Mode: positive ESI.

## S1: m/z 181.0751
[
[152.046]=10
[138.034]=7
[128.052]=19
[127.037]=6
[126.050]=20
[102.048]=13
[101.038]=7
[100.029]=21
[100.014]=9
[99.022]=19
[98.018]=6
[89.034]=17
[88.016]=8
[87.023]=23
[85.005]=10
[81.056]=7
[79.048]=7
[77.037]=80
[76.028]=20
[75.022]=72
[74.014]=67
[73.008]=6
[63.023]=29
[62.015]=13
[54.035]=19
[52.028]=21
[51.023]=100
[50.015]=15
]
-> The ion is C12H9N2+. It comes off at 1.1 min.
Fragment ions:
  m/z 51.023 C4H3+
  m/z 54.035 C3H4N+
  m/z 63.023 C5H3+
  m/z 77.037 C6H5+
  m/z 101.038 C8H5+

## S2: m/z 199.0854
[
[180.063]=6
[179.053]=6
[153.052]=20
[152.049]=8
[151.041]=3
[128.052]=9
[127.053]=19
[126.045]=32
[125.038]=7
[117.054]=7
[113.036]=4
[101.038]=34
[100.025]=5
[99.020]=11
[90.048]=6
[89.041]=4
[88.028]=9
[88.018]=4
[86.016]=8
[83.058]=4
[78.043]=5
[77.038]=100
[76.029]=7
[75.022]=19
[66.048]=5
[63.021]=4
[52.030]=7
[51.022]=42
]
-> Ion C12H11N2O+, likely [M+H]+ of C12H10N2O; structure open. It comes off at 1.1 min.
Fragment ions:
  m/z 51.022 C4H3+
  m/z 77.038 C6H5+
  m/z 101.038 C8H5+
  m/z 127.053 C10H7+
  m/z 152.049 C11H6N+

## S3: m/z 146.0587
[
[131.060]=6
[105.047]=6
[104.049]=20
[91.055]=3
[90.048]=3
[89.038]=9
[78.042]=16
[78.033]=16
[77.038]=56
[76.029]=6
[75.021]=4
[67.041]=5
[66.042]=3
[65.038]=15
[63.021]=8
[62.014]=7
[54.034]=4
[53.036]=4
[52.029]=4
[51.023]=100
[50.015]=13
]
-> The ion is C9H8NO+. It comes off at 1.1 min.
Fragment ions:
  m/z 51.023 C4H3+
  m/z 65.038 C5H5+
  m/z 77.038 C6H5+
  m/z 78.033 C5H4N+
  m/z 89.038 C7H5+
  m/z 104.049 C7H6N+

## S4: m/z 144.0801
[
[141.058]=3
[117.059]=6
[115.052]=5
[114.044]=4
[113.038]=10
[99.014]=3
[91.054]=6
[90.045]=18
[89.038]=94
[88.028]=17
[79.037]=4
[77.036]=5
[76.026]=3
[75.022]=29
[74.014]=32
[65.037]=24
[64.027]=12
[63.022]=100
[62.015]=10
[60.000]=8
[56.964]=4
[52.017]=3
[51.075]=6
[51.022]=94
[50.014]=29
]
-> Level 3: C10H9N | [M+H]+ | 2-Methylquinoline or isomer | Cc1ccc2ccccc2n1. (Organoheterocyclic compounds > Quinolines and derivatives). It comes off at 1.5 min.
Fragment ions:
  m/z 51.022 C4H3+
  m/z 63.022 C5H3+
  m/z 65.037 C5H5+
  m/z 89.038 C7H5+
  m/z 115.052 C9H7+

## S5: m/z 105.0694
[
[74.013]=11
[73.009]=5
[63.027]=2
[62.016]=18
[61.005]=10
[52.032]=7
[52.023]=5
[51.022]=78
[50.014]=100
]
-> The ion is C8H9+. It comes off at 1.5 min.
Fragment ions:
  m/z 51.022 C4H3+

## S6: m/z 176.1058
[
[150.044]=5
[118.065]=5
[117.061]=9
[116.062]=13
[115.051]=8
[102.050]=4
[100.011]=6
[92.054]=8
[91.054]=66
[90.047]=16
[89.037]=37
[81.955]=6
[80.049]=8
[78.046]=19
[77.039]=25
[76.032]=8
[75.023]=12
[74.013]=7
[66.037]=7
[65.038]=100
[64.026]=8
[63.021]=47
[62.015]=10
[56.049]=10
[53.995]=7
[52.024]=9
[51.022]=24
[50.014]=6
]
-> Ion C11H14NO+, likely [M+H]+ of C11H13NO; structure open. It comes off at 1.6 min.
Fragment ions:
  m/z 51.022 C4H3+
  m/z 56.049 C3H6N+
  m/z 63.021 C5H3+
  m/z 65.038 C5H5+
  m/z 77.039 C6H5+
  m/z 80.049 C5H6N+
  m/z 89.037 C7H5+
  m/z 91.054 C7H7+
  m/z 118.065 C8H8N+

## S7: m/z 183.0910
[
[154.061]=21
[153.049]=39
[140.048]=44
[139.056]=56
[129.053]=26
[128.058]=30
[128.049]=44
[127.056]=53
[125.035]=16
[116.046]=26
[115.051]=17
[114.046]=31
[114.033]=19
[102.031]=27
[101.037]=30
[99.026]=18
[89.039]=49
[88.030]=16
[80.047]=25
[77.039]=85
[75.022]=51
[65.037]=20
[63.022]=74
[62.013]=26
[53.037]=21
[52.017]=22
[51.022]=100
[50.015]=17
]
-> Ion C12H11N2+, likely [M+H]+ of C12H10N2; structure open. It comes off at 1.8 min.
Ranked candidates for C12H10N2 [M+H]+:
  5,10-dihydrophenazine, c1ccc2c(c1)Nc1ccccc1N2 0.07
  9H-carbazol-3-amine, Nc1ccc2[nH]c3ccccc3c2c1 0.05
  something else 0.88
Fragment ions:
  m/z 51.022 C4H3+
  m/z 52.017 C3H2N+
  m/z 63.022 C5H3+
  m/z 65.037 C5H5+
  m/z 77.039 C6H5+
  m/z 89.039 C7H5+
  m/z 101.037 C8H5+
  m/z 128.049 C9H6N+
  m/z 140.048 C10H6N+

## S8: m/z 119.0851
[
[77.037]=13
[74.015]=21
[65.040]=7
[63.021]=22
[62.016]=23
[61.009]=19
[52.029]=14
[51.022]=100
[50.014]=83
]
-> The ion is C9H11+. It comes off at 2.2 min.
Fragment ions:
  m/z 51.022 C4H3+
  m/z 63.021 C5H3+
  m/z 65.040 C5H5+
  m/z 77.037 C6H5+

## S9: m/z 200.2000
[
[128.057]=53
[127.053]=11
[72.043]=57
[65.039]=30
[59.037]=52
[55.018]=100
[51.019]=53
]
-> Ion C12H26NO+, likely [M+H]+ of C12H25NO; structure open. It comes off at 2.5 min.
Fragment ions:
  m/z 55.018 C3H3O+
  m/z 65.039 C5H5+
  m/z 72.043 C3H6NO+

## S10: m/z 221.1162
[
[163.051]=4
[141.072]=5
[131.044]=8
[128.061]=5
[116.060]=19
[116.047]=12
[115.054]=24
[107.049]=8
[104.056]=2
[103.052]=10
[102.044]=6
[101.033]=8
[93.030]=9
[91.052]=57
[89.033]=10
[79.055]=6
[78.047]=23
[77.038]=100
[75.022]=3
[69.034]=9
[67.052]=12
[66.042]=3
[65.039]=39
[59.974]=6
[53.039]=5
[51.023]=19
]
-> Ion C13H17O3+, likely [M+H]+ of C13H16O3; structure open. It comes off at 2.5 min.
Fragment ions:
  m/z 51.023 C4H3+
  m/z 53.039 C4H5+
  m/z 65.039 C5H5+
  m/z 67.052 C5H7+
  m/z 69.034 C4H5O+
  m/z 77.038 C6H5+
  m/z 79.055 C6H7+
  m/z 91.052 C7H7+
  m/z 103.052 C8H7+
  m/z 107.049 C7H7O+
  m/z 115.054 C9H7+

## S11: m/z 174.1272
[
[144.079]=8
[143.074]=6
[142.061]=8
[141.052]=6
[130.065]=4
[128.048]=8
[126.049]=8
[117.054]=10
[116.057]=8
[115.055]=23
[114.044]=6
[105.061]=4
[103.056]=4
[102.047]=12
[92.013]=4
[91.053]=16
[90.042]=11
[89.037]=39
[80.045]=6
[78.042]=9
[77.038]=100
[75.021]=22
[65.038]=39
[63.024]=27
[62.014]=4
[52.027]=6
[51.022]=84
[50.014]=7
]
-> The ion is C12H16N+. It comes off at 2.5 min.
Fragment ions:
  m/z 51.022 C4H3+
  m/z 63.024 C5H3+
  m/z 65.038 C5H5+
  m/z 77.038 C6H5+
  m/z 89.037 C7H5+
  m/z 91.053 C7H7+
  m/z 115.055 C9H7+
  m/z 130.065 C9H8N+

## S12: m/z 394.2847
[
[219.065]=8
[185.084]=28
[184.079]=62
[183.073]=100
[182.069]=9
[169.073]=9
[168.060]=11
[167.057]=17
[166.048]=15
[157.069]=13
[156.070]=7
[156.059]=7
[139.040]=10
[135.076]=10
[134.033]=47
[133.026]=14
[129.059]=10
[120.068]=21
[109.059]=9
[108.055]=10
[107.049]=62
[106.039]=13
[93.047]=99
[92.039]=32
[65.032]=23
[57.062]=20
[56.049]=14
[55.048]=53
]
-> No annotation. It comes off at 2.7 min.

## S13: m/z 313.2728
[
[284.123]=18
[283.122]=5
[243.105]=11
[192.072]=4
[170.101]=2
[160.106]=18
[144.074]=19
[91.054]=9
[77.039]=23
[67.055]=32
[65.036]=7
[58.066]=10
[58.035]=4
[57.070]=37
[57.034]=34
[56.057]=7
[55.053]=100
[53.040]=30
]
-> The ion is C19H37O3+. It comes off at 2.8 min.
Ranked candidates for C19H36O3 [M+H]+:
  Glycidyl Palmitate, CCCCCCCCCCCCCCCC(=O)OCC1CO1 0.09
  something else 0.91
Fragment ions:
  m/z 53.040 C4H5+
  m/z 55.053 C4H7+
  m/z 57.034 C3H5O+
  m/z 57.070 C4H9+
  m/z 67.055 C5H7+
  m/z 77.039 C6H5+
  m/z 91.054 C7H7+

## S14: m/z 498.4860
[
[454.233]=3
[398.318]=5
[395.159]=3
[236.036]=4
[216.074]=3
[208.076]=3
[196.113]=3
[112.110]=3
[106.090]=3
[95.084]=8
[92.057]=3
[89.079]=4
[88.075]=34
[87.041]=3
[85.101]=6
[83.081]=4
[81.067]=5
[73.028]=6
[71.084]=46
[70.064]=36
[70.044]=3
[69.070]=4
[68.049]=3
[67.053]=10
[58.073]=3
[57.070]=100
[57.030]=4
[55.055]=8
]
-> The ion is C31H64NO3+. It comes off at 2.8 min.
Fragment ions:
  m/z 55.055 C4H7+
  m/z 57.070 C4H9+
  m/z 67.053 C5H7+
  m/z 71.084 C5H11+
  m/z 73.028 C3H5O2+
  m/z 85.101 C6H13+
  m/z 95.084 C7H11+

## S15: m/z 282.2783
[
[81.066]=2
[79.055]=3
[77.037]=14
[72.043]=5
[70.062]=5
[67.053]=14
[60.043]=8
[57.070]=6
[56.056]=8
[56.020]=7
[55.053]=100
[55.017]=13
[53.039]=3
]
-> The ion is C18H36NO+. Likely class: Fatty Acyls. Possibly formed in the source. It comes off at 3.0 min.
Fragment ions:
  m/z 55.017 C3H3O+
  m/z 55.053 C4H7+
  m/z 57.070 C4H9+
  m/z 60.043 C2H6NO+
  m/z 67.053 C5H7+
  m/z 72.043 C3H6NO+
  m/z 77.037 C6H5+

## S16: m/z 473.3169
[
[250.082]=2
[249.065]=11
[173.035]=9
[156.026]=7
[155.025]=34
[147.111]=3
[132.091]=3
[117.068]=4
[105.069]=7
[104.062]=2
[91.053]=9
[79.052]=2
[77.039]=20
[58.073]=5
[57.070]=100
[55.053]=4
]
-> The ion is C29H46O3P+. Likely class: Benzene and substituted derivatives. It comes off at 3.1 min.
Fragment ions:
  m/z 57.070 C4H9+
  m/z 77.039 C6H5+
  m/z 91.053 C7H7+
  m/z 105.069 C8H9+
  m/z 117.068 C9H9+
  m/z 173.035 C7H10O3P+
  m/z 249.065 C13H14O3P+

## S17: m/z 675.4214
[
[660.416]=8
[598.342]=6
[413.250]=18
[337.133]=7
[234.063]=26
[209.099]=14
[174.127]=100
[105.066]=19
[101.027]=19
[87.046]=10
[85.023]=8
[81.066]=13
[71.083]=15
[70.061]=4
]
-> Not annotated. It comes off at 3.3 min.

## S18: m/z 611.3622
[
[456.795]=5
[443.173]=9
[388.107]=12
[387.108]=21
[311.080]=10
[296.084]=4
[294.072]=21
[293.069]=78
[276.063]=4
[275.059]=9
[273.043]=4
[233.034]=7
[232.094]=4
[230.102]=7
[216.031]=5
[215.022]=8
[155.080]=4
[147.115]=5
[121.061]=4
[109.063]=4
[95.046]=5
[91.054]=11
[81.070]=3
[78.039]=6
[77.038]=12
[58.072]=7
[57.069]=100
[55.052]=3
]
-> Ion C40H52O3P+, likely [M+H]+ of C40H51O3P; structure open. Likely class: Benzene and substituted derivatives. It comes off at 3.3 min.
Ranked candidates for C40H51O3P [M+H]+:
  CC(C)(C)c1ccc(OP(=O)(Oc2ccc(C(C)(C)C)cc2C(C)(C)C)c2ccc(-c3ccccc3)cc2)c(C(C)(C)C)c1 0.07
  CC(C)(C)c1ccc(OP(Oc2ccccc2-c2ccccc2)Oc2ccc(C(C)(C)C)cc2C(C)(C)C)c(C(C)(C)C)c1 (in silico) 0.05
  CC(C)(C)c1ccc(OP(Oc2ccc(-c3ccccc3)cc2)Oc2ccc(C(C)(C)C)cc2C(C)(C)C)c(C(C)(C)C)c1 (in silico) 0.03
  something else 0.85
Fragment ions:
  m/z 57.069 C4H9+
  m/z 77.038 C6H5+
  m/z 91.054 C7H7+
  m/z 147.115 C11H15+
  m/z 233.034 C12H10O3P+
  m/z 311.080 C18H16O3P+
  m/z 443.173 C28H28O3P+

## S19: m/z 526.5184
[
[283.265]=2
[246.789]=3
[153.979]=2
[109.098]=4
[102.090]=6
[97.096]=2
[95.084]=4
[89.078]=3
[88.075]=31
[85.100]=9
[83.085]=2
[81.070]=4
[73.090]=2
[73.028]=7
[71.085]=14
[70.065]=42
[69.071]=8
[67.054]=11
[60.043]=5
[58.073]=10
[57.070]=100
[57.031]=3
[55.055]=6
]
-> The ion is C33H68NO3+. It comes off at 3.4 min.
Fragment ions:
  m/z 55.055 C4H7+
  m/z 57.070 C4H9+
  m/z 67.054 C5H7+
  m/z 69.071 C5H9+
  m/z 71.085 C5H11+
  m/z 73.028 C3H5O2+
  m/z 85.100 C6H13+

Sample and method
Source: Antarctic bacteria
Acquired on: Agilent QTOF
Preparation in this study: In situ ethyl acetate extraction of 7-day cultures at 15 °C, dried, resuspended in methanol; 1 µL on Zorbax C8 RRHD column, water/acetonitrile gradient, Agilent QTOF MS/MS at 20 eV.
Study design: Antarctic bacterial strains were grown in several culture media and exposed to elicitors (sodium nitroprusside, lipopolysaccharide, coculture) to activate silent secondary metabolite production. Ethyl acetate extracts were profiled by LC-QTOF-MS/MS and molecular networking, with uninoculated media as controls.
Treatment: sodium nitroprusside (SNP)
Medium: M2
Project: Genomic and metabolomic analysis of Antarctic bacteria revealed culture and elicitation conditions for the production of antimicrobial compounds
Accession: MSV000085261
